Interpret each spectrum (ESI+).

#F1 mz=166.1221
Abundant [> 50 %] | 121.0639 [C8H9O+]
Less abundant [10–50 %] | 93.0691 [C7H9+] 77.0377 [C6H5+] 91.0537 [C7H7+]
Low abundance [≤ 10 %] | 120.0806 [C8H10N+] 103.0537 [C8H7+]
Interpretation: Ion formula C10H16NO+; adduct and structure open. Estimated probability 1.00. RT = 29 s

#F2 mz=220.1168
Abundant [> 50 %] | 90.0549 [C3H8NO2+]
Less abundant [10–50 %] | 72.0433 [C3H6NO+] 124.0746 [C7H10NO+] 98.0228 [C4H4NO2+] 57.0689 [C4H9+] 43.0173 [C2H3O+] 85.0636 [C5H9O+] 148.0588 69.0690 [C5H9+] 174.1040 160.0945
Low abundance [≤ 10 %] | 83.0476 [C5H7O+] 55.0161 [C3H3O+] 56.9635 184.1017 212.0884 41.0378 [C3H5+] 60.0426 195.0751 142.0863 [C7H12NO2+] 95.0470 [C6H7O+] 86.0957 [C5H12N+]
Interpretation: Formula C9H17NO5, ion [M+H]+. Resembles pantothenic acid (CC(C)(CO)C(O)C(=O)NCCC(=O)O) but not peak for peak; possibly an isomer. RT = 29 s

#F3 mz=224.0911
Abundant [> 50 %] | 132.0804 [C9H10N+]
Less abundant [10–50 %] | 178.0854 [C10H12NO2+] 98.0088
Low abundance [≤ 10 %] | 206.0808 [C11H12NO3+] 105.0684 [C8H9+] 103.0530 [C8H7+] 224.0922 [C11H14NO4+ precursor] 70.0647 [C4H8N+] 149.0826 92.0176 138.0526 121.0118 188.1039 130.0665 [C9H8N+]
Interpretation: Ion C11H14NO4+, likely [M+H]+ of C11H13NO4; structure open. Estimated probability 0.84. RT = 30 s

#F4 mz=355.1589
Abundant [> 50 %] | 116.0697 [C5H10NO2+]
Less abundant [10–50 %] | 84.0432 [C4H6NO+] 129.0644 [C5H9N2O2+] 212.1026 [C9H14N3O3+] 195.0748 [C9H11N2O3+]
Low abundance [≤ 10 %] | 240.0956 [C10H14N3O4+] 227.0976 [C5H15N4O6+] 209.0926 [C10H13N2O3+] 165.0873 [C5H13N2O4+] 221.0531 311.0876 174.0869 [C6H12N3O3+] 158.0584 70.0649 [C4H8N+] 181.0972 [C9H13N2O2+] 222.1139 [C12H16NO3+] 84.0777 236.1029 [C11H14N3O3+] 337.1447 296.0168 338.1366 [C15H20N3O6+] 223.0678 [C5H11N4O6+]
Interpretation: Ion C15H23N4O6+, likely [M+H]+ of C15H22N4O6; structure open. Estimated probability 0.93. RT = 33 s.
Possible structures for C15H22N4O6 [M+H]+ (probability): NC(=O)CCC(NC(=O)C1CCC(=O)N1)C(=O)N1CCCC1C(=O)O (in silico) 22%; none of these 78%

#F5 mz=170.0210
Abundant [> 50 %] | 106.0052 124.0151 [C2H7NO3P+]
Less abundant [10–50 %] | 79.9894
Low abundance [≤ 10 %] | 71.0673 112.0367 124.0747 80.0494 154.0477 109.0521 96.9354 136.9306 99.0442
Interpretation: Ion C3H9NO5P+, likely [M+H]+ of C3H8NO5P; structure open. Estimated probability 0.93. RT = 34 s.
Possible structures for C3H8NO5P [M+H]+ (probability): 2-amino-3-phosphonopropionic acid, NC(CP(=O)(O)O)C(=O)O 29%; Glyphosate, O=C(O)CNCP(=O)(O)O 7%; none of these 64%

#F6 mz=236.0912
Abundant [> 50 %] | 200.0693 [C12H10NO2+] 236.0900 [C12H14NO4+ precursor] 218.0808 [C12H12NO3+]
Less abundant [10–50 %] | 135.0676 190.0853 [C11H12NO2+] 87.0437 [C4H7O2+] 172.0752 [C11H10NO+] 123.0530 167.0694 [C9H11O3+] 175.0608 70.0649 [C4H8N+] 158.0585 [C10H8NO+] 146.0587 [C9H8NO+] 144.0801 [C10H10N+] 129.0626 56.0486 [C3H6N+] 185.0916 150.0639 170.0576 139.0929 97.0746 192.0666 [C10H10NO3+]
Interpretation: Ion C12H14NO4+, likely [M+H]+ of C12H13NO4; structure open. Estimated probability 0.84. RT = 34 s.
Possible structures for C12H13NO4 [M+H]+ (probability): O=C1C=C2C3C4ON5C3CCC5C2(CC4O)O1 8%; 8-hydroxy-4-(1-hydroxyethyl)quinoline-2-carboxylic acid, CC(O)c1cc(C(=O)O)nc2c1C=CCC2O 3%; none of these 89%

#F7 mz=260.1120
Abundant [> 50 %] | 113.0587 [C6H9O2+] 112.0389 [C5H6NO2+] 130.0494 [C5H8NO3+] 67.0531 [C5H7+]
Less abundant [10–50 %] | 95.0493 [C6H7O+] 128.0696 [C6H10NO2+] 57.0690 [C4H9+] 43.0172 [C2H3O+] 69.0329 [C4H5O+] 242.1027 [C11H16NO5+] 83.0450 196.0933
Low abundance [≤ 10 %] | 129.9622 85.0651 [C5H9O+] 127.9415 123.0444 [C7H7O2+] 168.0656 [C8H10NO3+] 65.0385 [C5H5+] 70.0651 [C4H8N+] 119.0462 206.0798 [C11H12NO3+] 82.9434
Interpretation: Ion formula probably C11H18NO6+. Estimated probability 0.73. RT = 35 s

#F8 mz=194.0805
Abundant [> 50 %] | 79.0531 [C6H7+] 42.0326 [C2H4N+] 110.0587 [C6H8NO+] 94.0643 [C6H8N+] 70.0271 [C3H4NO+]
Less abundant [10–50 %] | 138.0533 [C7H8NO2+] 79.0402 [C2H7O3+] 77.0375 [C6H5+] 122.0578 [C7H8NO+] 133.0509 43.0172 [C2H3O+] 53.0378 [C4H5+] 148.0754 [C9H10NO+] 91.0532 [C7H7+] 93.0547 78.0463 118.0625 134.8921 73.0266 [C3H5O2+] 147.0673 58.0639 [C3H8N+] 105.0575
Interpretation: Ion C10H12NO3+, likely [M+H]+ of C10H11NO3; structure open. Estimated probability 0.84. RT = 35 s

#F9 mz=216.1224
Abundant [> 50 %] | 198.1120 [C10H16NO3+] 142.0488 [C6H8NO3+] 216.1229 [C10H18NO4+ precursor]
Less abundant [10–50 %] | 130.0494 [C5H8NO3+] 114.0537 [C5H8NO2+] 84.0431 [C4H6NO+]
Low abundance [≤ 10 %] | 69.0698 [C5H9+] 115.0883
Interpretation: Ion C10H18NO4+, likely [M+H]+ of C10H17NO4; structure open. Estimated probability 0.98. RT = 36 s.
Possible structures for C10H17NO4 [M+H]+ (probability): CC(C)(O)CCN1C(=O)CCC1C(=O)O 24%; 1-(5-hydroxypentyl)-5-oxopyrrolidine-2-carboxylic acid, O=C(O)C1CCC(=O)N1CCCCCO 6%; none of these 70%

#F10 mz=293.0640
Abundant [> 50 %] | 257.0439 [C14H9O5+]
Less abundant [10–50 %] | 229.0489 [C13H9O4+] 275.0546 [C14H11O6+]
Low abundance [≤ 10 %] | 203.0695 [C12H11O3+] 231.0633 [C13H11O4+]
Interpretation: Ion C14H13O7+, likely [M+H]+ of C14H12O7; structure open. Estimated probability 0.99. RT = 36 s

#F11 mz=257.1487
Abundant [> 50 %] | 229.1539 [C11H21N2O3+]
Less abundant [10–50 %] | 229.0491 100.0741 [C5H10NO+] 257.1491 [C12H21N2O4+ precursor] 110.0972 [C7H12N+] 239.1378 [C12H19N2O3+] 201.0514 100.1119 [C6H14N+]
Low abundance [≤ 10 %] | 86.0954 [C5H12N+] 211.1417 [C11H19N2O2+] 44.0487 [C2H6N+] 212.1226 130.0500 [C5H8NO3+] 200.1271 [C10H18NO3+] 217.9634 84.0804 [C5H10N+]
Interpretation: Ion C12H21N2O4+, likely [M+H]+ of C12H20N2O4; structure open. Estimated probability 0.73. RT = 37 s

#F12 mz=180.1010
Abundant [> 50 %] | 133.0513
Less abundant [10–50 %] | 80.0486 [C5H6N+] 109.0518 104.0484 [C7H6N+] 118.0653 [C8H8N+] 41.0370 [C3H5+] 105.0575 53.0381 [C4H5+] 132.0431 [C8H6NO+] 67.0540 [C5H7+] 93.0559 120.0800 [C8H10N+] 78.0333 [C5H4N+] 78.0451 81.0692 [C6H9+] 65.0378 [C5H5+] 68.0116 [C3H2NO+] 121.0512 93.0686 [C7H9+] 145.0848 79.0521 [C6H7+] 81.0315 [C5H5O+]
Interpretation: Ion C10H14NO2+, likely [M+H]+ of C10H13NO2; structure open. Estimated probability 0.92. RT = 38 s

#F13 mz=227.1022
Abundant [> 50 %] | 84.0435 [C4H6NO+] 116.0696 [C5H10NO2+] 70.0649 [C4H8N+]
Low abundance [≤ 10 %] | 209.0397 120.8767 158.0020 69.0704 181.0976 [C9H13N2O2+] 56.0487 [C3H6N+] 227.1007 [C10H15N2O4+ precursor] 113.9640 126.0536 175.0671
Interpretation: C10H14N2O4, [M+H]+: PyroGlu-Pro or an isomer (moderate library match). OC(=O)C1CCCN1C(=O)C1CCC(=O)N1. RT = 40 s

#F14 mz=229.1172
Abundant [> 50 %] | 211.1072 [C10H15N2O3+]
Less abundant [10–50 %] | 141.1023 [C7H13N2O+] 113.1061 [C6H13N2+] 229.1169 [C10H17N2O4+ precursor] 169.0949 [C8H13N2O2+]
Low abundance [≤ 10 %] | 86.0954 [C5H12N+]
Interpretation: Ion C10H17N2O4+, likely [M+H]+ of C10H16N2O4; structure open. Likely class: Carboxylic acids and derivatives. Estimated probability 0.99. RT = 43 s.
Possible structures for C10H16N2O4 [M+H]+ (probability): CC(C)CC1NC(=O)C(CC(=O)O)NC1=O 43%; 2-(5-butan-2-yl-3,6-dioxopiperazin-2-yl)acetic acid, CCC(C)C1NC(=O)C(CC(=O)O)NC1=O (in silico) 3%; none of these 54%

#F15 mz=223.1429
Abundant [> 50 %] | 94.0648 [C6H8N+] 120.0804 [C8H10N+]
Less abundant [10–50 %] | 124.0747 [C7H10NO+] 98.0590 [C5H8NO+] 180.1001 [C10H14NO2+] 116.0693 [C5H10NO2+] 96.0798 [C6H10N+] 122.0961 [C8H12N+] 87.0429 [C4H7O2+]
Low abundance [≤ 10 %] | 42.0327 [C2H4N+] 223.1458 [C12H19N2O2+ precursor] 82.0646 [C5H8N+] 151.9190 142.0858 [C7H12NO2+] 146.0971 [C10H12N+] 137.1077 [C8H13N2+] 206.1109 70.0648 [C4H8N+] 150.0896 [C9H12NO+] 179.0840 43.0174 [C2H3O+] 132.0799 [C9H10N+]
Interpretation: Ion formula C12H19N2O2+; adduct and structure open. Estimated probability 0.96. RT = 47 s

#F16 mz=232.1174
Abundant [> 50 %] | 113.0585 [C6H9O2+] 120.0649 [C4H10NO3+]
Less abundant [10–50 %] | 102.0542 [C4H8NO2+]
Low abundance [≤ 10 %] | 232.1162 [C10H18NO5+ precursor] 87.0436 [C4H7O2+] 128.0717 [C6H10NO2+]
Interpretation: Ion C10H18NO5+, likely [M+H]+ of C10H17NO5; structure open. Estimated probability 0.93. RT = 47 s.
Possible structures for C10H17NO5 [M+H]+ (probability): CC(=CC(=O)N(O)CCCC(=O)O)CCO (in silico) 21%; none of these 79%

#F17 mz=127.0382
Abundant [> 50 %] | 127.0379 [C6H7O3+ precursor]
Less abundant [10–50 %] | 43.0171 [C2H3O+] 53.0379 [C4H5+]
Low abundance [≤ 10 %] | 109.0279 [C6H5O2+] 55.0181 [C3H3O+] 55.9322 97.0295 [C5H5O2+] 67.0538 97.0839 81.0329 [C5H5O+] 83.0219 40.9681 67.9346 68.9956 [C3HO2+] 82.9811
Interpretation: Ion formula C6H7O3+; adduct and structure open. Estimated probability 0.99. RT = 48 s

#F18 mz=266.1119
Abundant [> 50 %] | 78.0331 [C5H4N+] 68.0489 [C4H6N+] 95.0597 [C5H7N2+]
Less abundant [10–50 %] | 70.0648 [C4H8N+] 81.0321 80.0484 [C5H6N+] 177.0882 [C6H13N2O4+] 96.0662 192.1084 43.0535 [C3H7+] 148.0856 [C8H10N3+] 120.0802 [C8H10N+] 191.0015 74.0235 [C2H4NO2+]
Low abundance [≤ 10 %] | 162.0887 188.0799 [C10H10N3O+] 108.0438 [C6H6NO+] 136.0483 106.0267 [C6H4NO+] 173.0707 [C10H9N2O+] 175.0840 69.0317
Interpretation: Ion C12H16N3O4+, likely [M+H]+ of C12H15N3O4; structure open. Estimated probability 0.90. RT = 49 s.
Possible structures for C12H15N3O4 [M+H]+ (probability): CC#Cc1cn(C2CC(O)C(CO)O2)c(=O)nc1N 10%; none of these 90%

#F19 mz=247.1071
Abundant [> 50 %] | 156.0797 [C11H10N+] 230.0801 [C13H12NO3+]
Less abundant [10–50 %] | 247.1051 [C13H15N2O3+ precursor] 229.0962 [C13H13N2O2+] 188.0704 [C11H10NO2+] 201.1002 [C12H13N2O+] 174.0921 [C11H12NO+] 84.0805 [C5H10N+]
Low abundance [≤ 10 %] | 200.8992 202.0845 [C12H12NO2+] 170.0578 [C11H8NO+] 130.0639 [C9H8N+] 129.0706 [C10H9+] 184.0737 [C12H10NO+] 158.0976 [C11H12N+] 191.0645 212.0681 [C13H10NO2+] 169.0765 [C11H9N2+] 160.0767 [C10H10NO+] 132.0799 [C9H10N+] 172.0774 160.0374 [C9H6NO2+]
Interpretation: Ion C13H15N2O3+, likely [M+H]+ of C13H14N2O3; structure open. Estimated probability 0.91. RT = 58 s.
Possible structures for C13H14N2O3 [M+H]+ (probability): O=C(O)C1Cc2c([nH]c3ccccc23)C(CO)N1 43%; 2-amino-5-(1H-indol-3-yl)-4-oxopentanoic acid, NC(CC(=O)Cc1c[nH]c2ccccc12)C(=O)O 4%; none of these 53%

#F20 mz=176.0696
Abundant [> 50 %] | 104.0481 [C7H6N+] 133.0514
Less abundant [10–50 %] | 105.0329 [C7H5O+] 105.0565 161.0453 132.0441 [C8H6NO+] 78.0452
Low abundance [≤ 10 %] | 77.0373 [C6H5+] 119.0333 104.0257 89.0382 [C7H5+] 75.0213
Interpretation: Ion C10H10NO2+, likely [M+H]+ of C10H9NO2; structure open. Estimated probability 0.99. RT = 60 s

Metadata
Organism: Penicillium atrosanguineum
Acquired on: 6545 Q-TOF LC/MS
Preparation in this study: Cultures grown 11 days at 25 C, extracted with methanol or diluted in acetonitrile, analysed by LC-MS on an Agilent 6545 Q-TOF.
Medium: MEA-OX
Extract: methanol 1:1
Time: 11 days
Genotype: wild type
Strain: 34669
Dataset: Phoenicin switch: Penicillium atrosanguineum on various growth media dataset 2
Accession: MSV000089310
